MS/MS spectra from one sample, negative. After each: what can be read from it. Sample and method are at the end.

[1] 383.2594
163.1120 [0.017] C11H15O-
207.1388 [0.009] C13H19O2-
337.2180 [0.006] C23H29O2- loss of C2H6O
383.2595 [1.000] precursor
C25H35O3-; most likely C25H36O3 as [M-H]-. No structure assigned. Class: Benzene and substituted derivatives. (p = 0.99). Eluted at 28.4 min. Energy setting: 21.5.

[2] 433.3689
258.7421 [0.024]
316.0302 [0.018]
389.3795 [0.071] C27H49O- loss of CO2
433.3687 [1.000] precursor
Composition C28H49O3-; not identified further. (p = 0.98). Eluted at 29.9 min. Energy setting: 21.5.

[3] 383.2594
163.1118 [0.014] C11H15O-
207.1383 [0.011] C13H19O2-
337.2176 [0.010] C23H29O2- loss of C2H6O
383.2593 [1.000] precursor
C25H35O3-; most likely C25H36O3 as [M-H]-. No structure assigned. Class: Benzene and substituted derivatives. (p = 0.99). Eluted at 33.1 min. Energy setting: 21.5.

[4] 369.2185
178.0871 [0.053] C10H12NO2-
232.9863 [0.201]
233.1655 [0.677] C14H21N2O-
295.1818 [1.000] C19H23N2O- loss of C3H6O2
295.2135 [0.030]
Best ion formula, uncertain: C22H29N2O3-. Another ion of the same compound would help confirm this. (p = 0.61). Eluted at 31.5 min. Energy setting: 21.5.

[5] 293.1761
67.0648 [0.024]
67.8833 [0.026]
69.0451 [0.024]
71.0123 [0.059]
112.9840 [0.116]
220.1464 [0.099]
221.1540 [0.687] C14H21O2- loss of C3H4O2
236.1049 [1.000] C13H16O4-•
236.1290 [0.038]
260.8777 [0.280]
293.1764 [0.479] precursor
C17H25O4-; most likely C17H26O4 as [M-H]-. No structure assigned. (p = 0.99). Eluted at 27.1 min. Energy setting: 21.5.
Candidates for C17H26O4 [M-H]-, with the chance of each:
- CC(C)(C)C1=CC(O)(CCC(=O)O)C=C(C(C)(C)C)C1=O 0.37
- CCOC(=O)C1=CC(O)(C(C)(C)C)C(=O)C(C(C)(C)C)=C1 0.04
- (3,5-ditert-butyl-4-hydroxyphenyl) 3-hydroxypropanoate, CC(C)(C)c1cc(OC(=O)CCO)cc(C(C)(C)C)c1O 0.04
- none of these 0.55

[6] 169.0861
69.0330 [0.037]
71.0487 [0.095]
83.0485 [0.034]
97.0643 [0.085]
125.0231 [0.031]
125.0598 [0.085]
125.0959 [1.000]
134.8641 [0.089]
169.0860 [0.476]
Unassigned. Eluted at 27.2 min. Energy setting: 21.5.

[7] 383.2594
163.1126 [0.015] C11H15O-
207.1385 [0.010] C13H19O2-
383.2594 [1.000] precursor
C25H35O3-; most likely C25H36O3 as [M-H]-. No structure assigned. (p = 1.00). Eluted at 28.6 min. Energy setting: 21.5.
Candidates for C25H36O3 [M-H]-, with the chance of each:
- Cc1cc(Cc2cc(CCCO)cc(C(C)(C)C)c2O)c(O)c(C(C)(C)C)c1 (in silico) 0.12
- none of these 0.88

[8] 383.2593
163.1120 [0.014] C11H15O-
207.1385 [0.013] C13H19O2-
337.2155 [0.006]
383.2592 [1.000] precursor
C25H35O3-; most likely C25H36O3 as [M-H]-. No structure assigned. (p = 0.99). Eluted at 33.7 min. Energy setting: 21.5.

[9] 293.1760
71.0124 [0.091]
112.9842 [0.142]
166.8904 [0.091]
220.1472 [0.093]
221.1544 [0.639] C14H21O2- loss of C3H4O2
221.1762 [0.025]
236.1050 [1.000] C13H16O4-•
249.1860 [0.029]
260.8780 [0.876]
260.9067 [0.023]
293.1770 [0.438] precursor
C17H25O4-; most likely C17H26O4 as [M-H]-. No structure assigned. (p = 0.97). Eluted at 31.5 min. Energy setting: 21.5.
Candidates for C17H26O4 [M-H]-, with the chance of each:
- CC(C)(C)C1=CC(O)(CCC(=O)O)C=C(C(C)(C)C)C1=O 0.36
- CCOC(=O)C1=CC(O)(C(C)(C)C)C(=O)C(C(C)(C)C)=C1 0.04
- (3,5-ditert-butyl-4-hydroxyphenyl) 3-hydroxypropanoate, CC(C)(C)c1cc(OC(=O)CCO)cc(C(C)(C)C)c1O 0.04
- none of these 0.56

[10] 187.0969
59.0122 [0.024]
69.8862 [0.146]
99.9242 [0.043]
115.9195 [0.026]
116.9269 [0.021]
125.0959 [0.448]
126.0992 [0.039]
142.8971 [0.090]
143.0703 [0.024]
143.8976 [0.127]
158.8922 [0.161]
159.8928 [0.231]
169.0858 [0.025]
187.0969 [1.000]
Unknown. Eluted at 32.4 min. Energy setting: 21.5.

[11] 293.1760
71.0124 [0.064]
112.9842 [0.325]
166.8906 [0.146]
210.9610 [0.021]
218.8167 [0.023]
220.1471 [0.060]
221.1543 [0.620] C14H21O2- loss of C3H4O2
236.1051 [1.000] C13H16O4-•
249.1867 [0.035]
260.8496 [0.033]
260.8779 [0.971]
260.9067 [0.029]
270.1544 [0.026]
293.1766 [0.499] precursor
C17H25O4-; most likely C17H26O4 as [M-H]-. No structure assigned. (p = 0.92). Eluted at 28.5 min. Energy setting: 21.5.
Candidates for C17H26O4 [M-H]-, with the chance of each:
- CC(C)(C)C1=CC(O)(CCC(=O)O)C=C(C(C)(C)C)C1=O 0.10
- none of these 0.90

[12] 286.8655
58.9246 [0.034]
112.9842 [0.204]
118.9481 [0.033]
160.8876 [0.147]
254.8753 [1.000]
Unknown. Eluted at 32.6 min. Energy setting: 21.5.

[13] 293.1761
71.0123 [0.093]
112.9844 [0.107]
166.8898 [0.067]
220.1468 [0.083]
221.1542 [0.627] C14H21O2- loss of C3H4O2
236.1051 [1.000] C13H16O4-•
249.1864 [0.043] C16H25O2- loss of CO2
260.8776 [0.712]
293.1768 [0.467] precursor
C17H25O4-; most likely C17H26O4 as [M-H]-. No structure assigned. (p = 0.98). Eluted at 31.3 min. Energy setting: 21.5.
Candidates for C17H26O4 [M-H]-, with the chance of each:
- CC(C)(C)C1=CC(O)(CCC(=O)O)C=C(C(C)(C)C)C1=O 0.36
- CCOC(=O)C1=CC(O)(C(C)(C)C)C(=O)C(C(C)(C)C)=C1 0.04
- (3,5-ditert-butyl-4-hydroxyphenyl) 3-hydroxypropanoate, CC(C)(C)c1cc(OC(=O)CCO)cc(C(C)(C)C)c1O 0.04
- none of these 0.56

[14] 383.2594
163.1119 [0.020] C11H15O-
207.1389 [0.014] C13H19O2-
337.2179 [0.011] C23H29O2- loss of C2H6O
383.2593 [1.000] precursor
C25H35O3-; most likely C25H36O3 as [M-H]-. No structure assigned. (p = 0.99). Eluted at 33.5 min. Energy setting: 21.5.

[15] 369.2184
112.9841 [0.044]
148.0037 [0.045]
201.0344 [0.041]
228.7798 [0.040]
232.9866 [0.117]
233.1654 [0.604] C14H21N2O-
258.0397 [0.045]
295.1814 [1.000] C19H23N2O- loss of C3H6O2
330.3570 [0.043]
342.7213 [0.046]
Formula only (level 4): ion C22H29N2O3-; adduct uncertain. Eluted at 29.5 min. Energy setting: 21.5.

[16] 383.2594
163.1118 [0.017] C11H15O-
207.1387 [0.013] C13H19O2-
337.2190 [0.005]
383.2593 [1.000] precursor
C25H35O3-; most likely C25H36O3 as [M-H]-. No structure assigned. (p = 0.99). Eluted at 33.3 min. Energy setting: 21.5.

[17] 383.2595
70.8944 [0.011]
163.1120 [0.019] C11H15O-
207.1382 [0.014] C13H19O2-
337.2184 [0.008]
383.2594 [1.000] precursor
C25H35O3-; most likely C25H36O3 as [M-H]-. No structure assigned. Class: Benzene and substituted derivatives. (p = 0.97). Eluted at 29.5 min. Energy setting: 21.5.

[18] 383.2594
82.0461 [0.006]
163.1121 [0.016] C11H15O-
207.1383 [0.014] C13H19O2-
337.2173 [0.006] C23H29O2- loss of C2H6O
379.1510 [0.005]
383.2592 [1.000] precursor
Composition C25H35O3-; not identified further. (p = 0.96). Eluted at 27.2 min. Energy setting: 21.5.
Candidates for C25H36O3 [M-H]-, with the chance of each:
- CCOC(c1cc(C)cc(C(C)(C)C)c1O)c1cc(C)cc(C(C)(C)C)c1O 0.14
- none of these 0.86

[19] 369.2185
103.9009 [0.037]
178.0883 [0.047] C10H12NO2-
232.9853 [0.087]
233.1655 [0.589] C14H21N2O-
253.7588 [0.046]
274.0294 [0.041]
295.1815 [1.000] C19H23N2O- loss of C3H6O2
Best ion formula, uncertain: C22H29N2O3-. (p = 0.67). Eluted at 30.6 min. Energy setting: 21.5.

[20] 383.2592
163.1124 [0.018] C11H15O-
207.1381 [0.010] C13H19O2-
256.9847 [0.005]
337.2178 [0.007] C23H29O2- loss of C2H6O
383.2592 [1.000] precursor
C25H35O3-; most likely C25H36O3 as [M-H]-. No structure assigned. Class: Benzene and substituted derivatives. (p = 0.98). Eluted at 27.8 min. Energy setting: 21.5.

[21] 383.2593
163.1123 [0.015] C11H15O-
207.1382 [0.010] C13H19O2-
306.6708 [0.005]
337.2141 [0.007]
383.2592 [1.000] precursor
Composition C25H35O3-; not identified further. (p = 0.98). Eluted at 27.6 min. Energy setting: 21.5.
Candidates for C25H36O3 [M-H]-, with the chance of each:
- CCOC(c1cc(C)cc(C(C)(C)C)c1O)c1cc(C)cc(C(C)(C)C)c1O 0.14
- none of these 0.86

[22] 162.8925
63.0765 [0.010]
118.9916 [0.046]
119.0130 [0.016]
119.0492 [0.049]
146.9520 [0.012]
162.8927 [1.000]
Unknown. Eluted at 28.2 min. Energy setting: 21.5.

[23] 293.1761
71.0121 [0.087]
112.9841 [0.090]
149.0441 [0.021]
166.8905 [0.129]
220.1464 [0.122] C14H20O2-•
221.1542 [0.610] C14H21O2- loss of C3H4O2
236.1051 [1.000] C13H16O4-•
236.1293 [0.039]
249.1858 [0.042] C16H25O2- loss of CO2
260.7238 [0.027]
260.8778 [0.771]
293.1764 [0.505] precursor
C17H25O4-; most likely C17H26O4 as [M-H]-. No structure assigned. (p = 0.97). Eluted at 31.9 min. Energy setting: 21.5.
Candidates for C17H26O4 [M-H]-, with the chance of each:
- CC(C)(C)C1=CC(O)(CCC(=O)O)C=C(C(C)(C)C)C1=O 0.36
- CCOC(=O)C1=CC(O)(C(C)(C)C)C(=O)C(C(C)(C)C)=C1 0.04
- (3,5-ditert-butyl-4-hydroxyphenyl) 3-hydroxypropanoate, CC(C)(C)c1cc(OC(=O)CCO)cc(C(C)(C)C)c1O 0.04
- none of these 0.56

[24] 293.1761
71.0125 [0.106]
112.9841 [0.109]
166.8896 [0.108]
220.1468 [0.103] C14H20O2-•
221.1543 [0.630] C14H21O2- loss of C3H4O2
236.1051 [1.000] C13H16O4-•
249.1858 [0.036]
260.8779 [0.732]
293.1767 [0.446] precursor
C17H25O4-; most likely C17H26O4 as [M-H]-. No structure assigned. (p = 0.98). Eluted at 31.7 min. Energy setting: 21.5.
Candidates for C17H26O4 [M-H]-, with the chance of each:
- CC(C)(C)C1=CC(O)(CCC(=O)O)C=C(C(C)(C)C)C1=O 0.36
- CCOC(=O)C1=CC(O)(C(C)(C)C)C(=O)C(C(C)(C)C)=C1 0.04
- (3,5-ditert-butyl-4-hydroxyphenyl) 3-hydroxypropanoate, CC(C)(C)c1cc(OC(=O)CCO)cc(C(C)(C)C)c1O 0.04
- none of these 0.56

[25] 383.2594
112.9836 [0.008]
163.1125 [0.017] C11H15O-
207.1382 [0.014] C13H19O2-
337.2167 [0.008] C23H29O2- loss of C2H6O
383.2593 [1.000] precursor
C25H35O3-; most likely C25H36O3 as [M-H]-. No structure assigned. (p = 0.99). Eluted at 28.2 min. Energy setting: 21.5.
Candidates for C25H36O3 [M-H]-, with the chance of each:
- CCOCc1cc(Cc2cc(C)cc(C(C)(C)C)c2O)c(O)c(C(C)(C)C)c1 (in silico) 0.06
- CCOCc1cc(C(C)(C)C)cc(Cc2cc(C(C)(C)C)cc(C)c2O)c1O (in silico) 0.05
- CCOC(c1cc(C)cc(C(C)(C)C)c1O)c1cc(C)cc(C(C)(C)C)c1O 0.04
- none of these 0.85

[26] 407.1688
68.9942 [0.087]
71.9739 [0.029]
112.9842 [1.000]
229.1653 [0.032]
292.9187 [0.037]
Unassigned. Eluted at 27.9 min. Energy setting: 21.5.

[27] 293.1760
71.0122 [0.073]
112.9843 [0.139]
166.8904 [0.086]
220.1463 [0.088]
221.1540 [0.580] C14H21O2- loss of C3H4O2
236.1051 [1.000] C13H16O4-•
236.1293 [0.040]
237.1128 [0.022]
249.1861 [0.040] C16H25O2- loss of CO2
260.8777 [0.725]
293.1768 [0.539] precursor
C17H25O4-; most likely C17H26O4 as [M-H]-. No structure assigned. (p = 0.97). Eluted at 30.6 min. Energy setting: 21.5.
Candidates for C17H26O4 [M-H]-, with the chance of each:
- CC(C)(C)C1=CC(O)(CCC(=O)O)C=C(C(C)(C)C)C1=O 0.36
- CCOC(=O)C1=CC(O)(C(C)(C)C)C(=O)C(C(C)(C)C)=C1 0.04
- (3,5-ditert-butyl-4-hydroxyphenyl) 3-hydroxypropanoate, CC(C)(C)c1cc(OC(=O)CCO)cc(C(C)(C)C)c1O 0.04
- none of these 0.56

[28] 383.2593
163.1122 [0.012] C11H15O-
207.1385 [0.010] C13H19O2-
337.2178 [0.010] C23H29O2- loss of C2H6O
383.2592 [1.000] precursor
C25H35O3-; most likely C25H36O3 as [M-H]-. No structure assigned. (p = 0.99). Eluted at 32.7 min. Energy setting: 21.5.

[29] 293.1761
71.0124 [0.080]
112.9843 [0.107]
166.8902 [0.092]
220.1465 [0.072]
221.1543 [0.698] C14H21O2- loss of C3H4O2
236.1051 [1.000] C13H16O4-•
249.1857 [0.033]
260.8777 [0.687]
293.1765 [0.469] precursor
C17H25O4-; most likely C17H26O4 as [M-H]-. No structure assigned. (p = 0.98). Eluted at 34.0 min. Energy setting: 21.5.
Candidates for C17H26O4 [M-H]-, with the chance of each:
- CC(C)(C)C1=CC(O)(CCC(=O)O)C=C(C(C)(C)C)C1=O 0.36
- CCOC(=O)C1=CC(O)(C(C)(C)C)C(=O)C(C(C)(C)C)=C1 0.04
- (3,5-ditert-butyl-4-hydroxyphenyl) 3-hydroxypropanoate, CC(C)(C)c1cc(OC(=O)CCO)cc(C(C)(C)C)c1O 0.04
- none of these 0.56

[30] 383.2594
163.1123 [0.014] C11H15O-
207.1388 [0.012] C13H19O2-
337.2170 [0.007] C23H29O2- loss of C2H6O
383.2592 [1.000] precursor
C25H35O3-; most likely C25H36O3 as [M-H]-. No structure assigned. Class: Benzene and substituted derivatives. (p = 0.99). Eluted at 28.9 min. Energy setting: 21.5.

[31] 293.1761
71.0122 [0.077]
112.9842 [0.137]
166.8901 [0.115]
212.7630 [0.023]
220.1467 [0.108] C14H20O2-•
221.1543 [0.684] C14H21O2- loss of C3H4O2
221.1762 [0.026]
236.1052 [1.000] C13H16O4-•
260.8779 [0.780]
293.1764 [0.481] precursor
C17H25O4-; most likely C17H26O4 as [M-H]-. No structure assigned. (p = 0.97). Eluted at 32.4 min. Energy setting: 21.5.
Candidates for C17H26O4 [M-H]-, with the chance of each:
- CC(C)(C)C1=CC(O)(CCC(=O)O)C=C(C(C)(C)C)C1=O 0.36
- CCOC(=O)C1=CC(O)(C(C)(C)C)C(=O)C(C(C)(C)C)=C1 0.04
- (3,5-ditert-butyl-4-hydroxyphenyl) 3-hydroxypropanoate, CC(C)(C)c1cc(OC(=O)CCO)cc(C(C)(C)C)c1O 0.04
- none of these 0.56

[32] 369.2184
66.0985 [0.047]
72.9107 [0.045]
109.0894 [0.046]
173.1245 [0.047]
200.7886 [0.048]
232.9859 [0.135]
233.1656 [0.559] C14H21N2O-
295.1812 [1.000] C19H23N2O- loss of C3H6O2
369.2151 [0.068] precursor
The ion is best explained as C22H29N2O3-. Eluted at 29.1 min. Energy setting: 21.5.

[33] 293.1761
71.0124 [0.081]
108.1066 [0.020]
112.9843 [0.135]
166.8900 [0.057]
220.1463 [0.097]
221.1544 [0.708] C14H21O2- loss of C3H4O2
221.1765 [0.033]
236.1050 [1.000] C13H16O4-•
260.8778 [0.746]
293.1768 [0.504] precursor
C17H25O4-; most likely C17H26O4 as [M-H]-. No structure assigned. (p = 0.98). Eluted at 30.9 min. Energy setting: 21.5.
Candidates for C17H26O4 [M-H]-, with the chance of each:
- CC(C)(C)C1=CC(O)(CCC(=O)O)C=C(C(C)(C)C)C1=O 0.36
- CCOC(=O)C1=CC(O)(C(C)(C)C)C(=O)C(C(C)(C)C)=C1 0.04
- (3,5-ditert-butyl-4-hydroxyphenyl) 3-hydroxypropanoate, CC(C)(C)c1cc(OC(=O)CCO)cc(C(C)(C)C)c1O 0.04
- none of these 0.56

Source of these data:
Species: Solanum lycopersicum
Mass spectrometer: Thermo Q Exactive Plus Orbitrap
Preparation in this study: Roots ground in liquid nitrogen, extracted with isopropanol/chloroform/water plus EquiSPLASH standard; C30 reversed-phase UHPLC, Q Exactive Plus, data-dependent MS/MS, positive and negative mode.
Sample: extract: isopropanol/chloroform/methanol lipid extraction; strain: Moneymaker; method: C30 reversed phase, negative mode; material: roots; treatment: hypoxia (48 h waterlogging)
Project: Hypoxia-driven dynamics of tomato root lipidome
